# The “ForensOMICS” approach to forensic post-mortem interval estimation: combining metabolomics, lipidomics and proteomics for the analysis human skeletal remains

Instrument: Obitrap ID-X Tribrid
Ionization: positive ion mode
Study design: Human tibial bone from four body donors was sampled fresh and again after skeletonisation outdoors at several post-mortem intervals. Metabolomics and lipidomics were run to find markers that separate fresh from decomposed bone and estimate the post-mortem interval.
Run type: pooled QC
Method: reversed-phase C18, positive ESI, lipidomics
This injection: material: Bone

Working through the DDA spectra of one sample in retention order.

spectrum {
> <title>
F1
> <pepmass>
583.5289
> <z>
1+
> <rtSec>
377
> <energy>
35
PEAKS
• 81.0697 | 230 (C6H9+)
• 83.0853 | 226 (C6H11+)
• 85.1011 | 153 (C6H13+)
• 87.0438 | 111 (C4H7O2+)
• 89.0594 | 771
• 95.0853 | 132 (C7H11+)
• 97.0648 | 92 (C6H9O+)
• 97.1009 | 236 (C7H13+)
• 107.0854 | 81 (C8H11+)
• 109.1009 | 108 (C8H13+)
• 111.1164 | 98 (C8H15+)
• 121.1011 | 100 (C9H13+)
• 129.0906 | 110 (C7H13O2+)
• 133.0856 | 576
• 135.1165 | 241 (C10H15+)
• 139.1114 | 98 (C9H15O+)
• 149.1322 | 196 (C11H17+)
• 153.1271 | 119 (C10H17O+)
• 167.1430 | 75 (C11H19O+)
• 177.1118 | 197
• 177.1639 | 88 (C13H21+)
• 221.1378 | 196
• 227.2001 | 80 (C14H27O2+)
• 247.2417 | 392 (C18H31+)
• 265.2523 | 999 (C18H33O+)
• 283.2630 | 604 (C18H35O2+)
• 529.4973 | 130 (C36H65O2+ loss of 3 H2O)
• 547.5093 | 103 (C36H67O3+ loss of 2 H2O)
}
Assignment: Likely formula C36H70O5 ([M+H]+, ion C36H71O5+). Estimated probability 0.98.

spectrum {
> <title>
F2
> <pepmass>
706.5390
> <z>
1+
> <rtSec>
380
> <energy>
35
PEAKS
• 86.0968 | 88 (C5H12N+)
• 125.0006 | 57
• 184.0744 | 999 (C12H10NO+)
• 706.5422 | 159 (precursor)
}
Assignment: Likely formula C38H76NO8P ([M+H]+, ion C38H77NO8P+). Estimated probability 0.96.

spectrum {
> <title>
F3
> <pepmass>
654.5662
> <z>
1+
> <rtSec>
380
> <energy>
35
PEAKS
• 81.0696 | 157 (C6H9+)
• 83.0853 | 102 (C6H11+)
• 87.0438 | 54 (C4H7O2+)
• 89.0594 | 103
• 93.0697 | 40 (C7H9+)
• 95.0853 | 231 (C7H11+)
• 97.1008 | 108 (C7H13+)
• 109.1008 | 154 (C8H13+)
• 121.1009 | 73 (C9H13+)
• 123.1165 | 43 (C9H15+)
• 133.0856 | 87
• 133.1010 | 52
• 135.1165 | 83 (C10H15+)
• 149.1324 | 46 (C11H17+)
• 183.1375 | 104 (C11H19O2+)
• 263.2369 | 78 (C18H31O+)
• 265.2516 | 40 (C18H33O+)
• 311.2946 | 65 (C20H39O2+)
• 313.2731 | 157 (C19H37O3+)
• 337.2735 | 348 (C21H37O3+)
• 339.2895 | 665 (C21H39O3+)
• 353.2691 | 144 (C21H37O4+)
• 465.3939 | 44 (C29H53O4+)
• 493.3880 | 61
• 527.4831 | 59 (C36H63O2+)
• 591.4980 | 545 (C37H67O5+ loss of C2H9NO)
• 601.5185 | 999 (C39H69O4+ loss of 2 H2O + NH3)
• 619.5280 | 297 (C39H71O5+ loss of H2O + NH3)
}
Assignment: Ion formula C39H76NO6+; adduct and structure open. Estimated probability 0.98.

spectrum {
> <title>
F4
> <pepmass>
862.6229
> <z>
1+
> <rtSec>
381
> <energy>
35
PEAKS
• 252.2684 | 92 (C17H34N+)
• 264.2683 | 999 (C18H34N+)
• 282.2790 | 97 (C18H36NO+)
• 502.4986 | 88 (C34H64NO+)
• 520.5088 | 420 (C34H66NO2+)
• 547.3991 | 42
• 844.6129 | 146
}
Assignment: C46H87NO13, seen as [M+H]+: Hex2Cer 18:1;O2/16:0.

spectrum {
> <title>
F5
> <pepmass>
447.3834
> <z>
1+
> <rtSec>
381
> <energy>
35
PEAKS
• 107.0854 | 92 (C8H11+)
• 135.0803 | 338 (C9H11O+)
• 139.0753 | 45 (C8H11O2+)
• 163.0752 | 278 (C10H11O2+)
• 165.0909 | 999 (C10H13O2+)
• 181.0858 | 70 (C10H13O3+)
• 401.3781 | 50 (C28H49O+ loss of CH2O2)
• 429.3727 | 445 (C29H49O2+ loss of H2O)
• 447.3832 | 230 (precursor)
}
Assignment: Ion formula C29H51O3+; adduct and structure open. Likely class: Prenol lipids. Estimated probability 1.00.

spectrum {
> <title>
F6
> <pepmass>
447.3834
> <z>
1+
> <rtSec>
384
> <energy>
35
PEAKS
• 81.9106 | 49
• 87.1054 | 48
• 89.0595 | 91
• 97.1009 | 60 (C7H13+)
• 107.0853 | 115 (C8H11+)
• 108.1216 | 43
• 109.0646 | 42 (C7H9O+)
• 133.0856 | 98
• 135.0802 | 331 (C9H11O+)
• 157.8677 | 40
• 163.0751 | 221 (C10H11O2+)
• 163.1109 | 47 (C11H15O+)
• 165.0907 | 999 (C10H13O2+)
• 181.0859 | 113 (C10H13O3+)
• 205.1229 | 62
• 343.7302 | 46
• 384.3814 | 43
• 406.7940 | 41
• 429.3726 | 483 (C29H49O2+ loss of H2O)
• 447.3836 | 188 (precursor)
}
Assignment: Ion formula C29H51O3+; adduct and structure open. Likely class: Prenol lipids. Estimated probability 1.00.

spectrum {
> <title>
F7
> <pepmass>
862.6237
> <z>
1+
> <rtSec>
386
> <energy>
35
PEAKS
• 252.2684 | 77 (C17H34N+)
• 264.2682 | 999 (C18H34N+)
• 282.2787 | 116 (C18H36NO+)
• 502.4980 | 108 (C34H64NO+)
• 520.5084 | 464 (C34H66NO2+)
• 543.4937 | 70
• 667.4860 | 50
• 726.5592 | 119
• 844.6123 | 168
}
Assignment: Lipid Hex2Cer 18:1;O2/16:0 (C46H87NO13, [M+H]+), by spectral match.

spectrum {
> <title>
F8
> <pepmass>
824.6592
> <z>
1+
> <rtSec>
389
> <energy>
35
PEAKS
• 95.0853 | 271 (C7H11+)
• 97.1011 | 165 (C7H13+)
• 109.1009 | 278 (C8H13+)
• 125.0959 | 208 (C8H13O+)
• 135.1163 | 141 (C10H15+)
• 227.1276 | 950 (C12H19O4+)
• 263.2363 | 149 (C18H31O+)
• 277.2162 | 137 (C18H29O2+)
• 467.3730 | 281 (C28H51O5+)
• 483.3687 | 197 (C28H51O6+)
• 489.3583 | 150
• 493.3877 | 204 (C30H53O5+)
• 505.3526 | 396
• 507.3677 | 713 (C30H51O6+)
• 509.3835 | 999 (C30H53O6+)
• 523.3630 | 571 (C30H51O7+)
• 542.4904 | 207 (C36H64NO2+)
• 543.4941 | 450
• 591.4975 | 430 (C37H67O5+)
• 601.5187 | 766 (C39H69O4+)
• 619.5232 | 150
• 666.4834 | 290
• 667.4866 | 379
• 725.5558 | 311 (C42H77O9+ loss of C6H13N)
• 726.5596 | 829 (C42H78O9+•)
• 761.5945 | 205
• 771.6120 | 878 (C48H83O7+ loss of 2 H2O + NH3)
• 789.6187 | 229 (C48H85O8+ loss of H2O + NH3)
}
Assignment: Ion formula C48H90NO9+; adduct and structure open. Estimated probability 0.90.

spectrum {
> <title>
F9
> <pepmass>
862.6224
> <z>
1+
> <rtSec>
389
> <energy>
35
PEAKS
• 95.0851 | 44 (C7H11+)
• 133.0856 | 116
• 177.1118 | 51
• 252.2683 | 108 (C17H34N+)
• 264.2683 | 999 (C18H34N+)
• 282.2792 | 97 (C18H36NO+)
• 293.2115 | 54 (C18H29O3+)
• 502.4993 | 90
• 520.5088 | 444 (C34H66NO2+)
• 533.4219 | 48
• 542.4893 | 68
• 543.4945 | 224
• 601.5198 | 54
• 634.5034 | 46
• 666.4848 | 72
• 667.4876 | 172
• 725.5539 | 53 (C42H77O9+)
• 726.5602 | 440 (C42H78O9+•)
• 727.7768 | 44
• 844.6120 | 101 (C46H86NO12+ loss of H2O)
• 845.6451 | 44
}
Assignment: Likely formula C46H87NO13 ([M+H]+, ion C46H88NO13+). Estimated probability 0.96.

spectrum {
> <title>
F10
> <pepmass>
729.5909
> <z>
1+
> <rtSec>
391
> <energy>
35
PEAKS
• 86.0968 | 80 (C5H12N+)
• 125.0005 | 69 (C2H6O4P+)
• 184.0744 | 999 (C12H10NO+)
• 729.5961 | 45 (precursor)
}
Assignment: [M+H]+ of SM 36:2;O2, C41H81N2O6P. Estimated probability 1.00.

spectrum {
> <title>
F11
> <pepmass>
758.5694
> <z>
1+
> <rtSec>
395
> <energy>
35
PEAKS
• 86.0962 | 59 (C5H12N+)
• 124.9996 | 53 (C2H6O4P+)
• 184.0732 | 999 (C5H15NO4P+)
• 758.5681 | 196 (precursor)
}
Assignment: PC 34:2, C42H80NO8P, [M+H]+; phosphatidylcholine by its class-specific fragments.

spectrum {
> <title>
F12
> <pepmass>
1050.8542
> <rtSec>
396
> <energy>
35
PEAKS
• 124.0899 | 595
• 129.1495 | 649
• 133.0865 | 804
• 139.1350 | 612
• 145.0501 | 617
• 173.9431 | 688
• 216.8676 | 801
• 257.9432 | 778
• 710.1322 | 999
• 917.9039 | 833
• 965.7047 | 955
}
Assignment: No annotation.
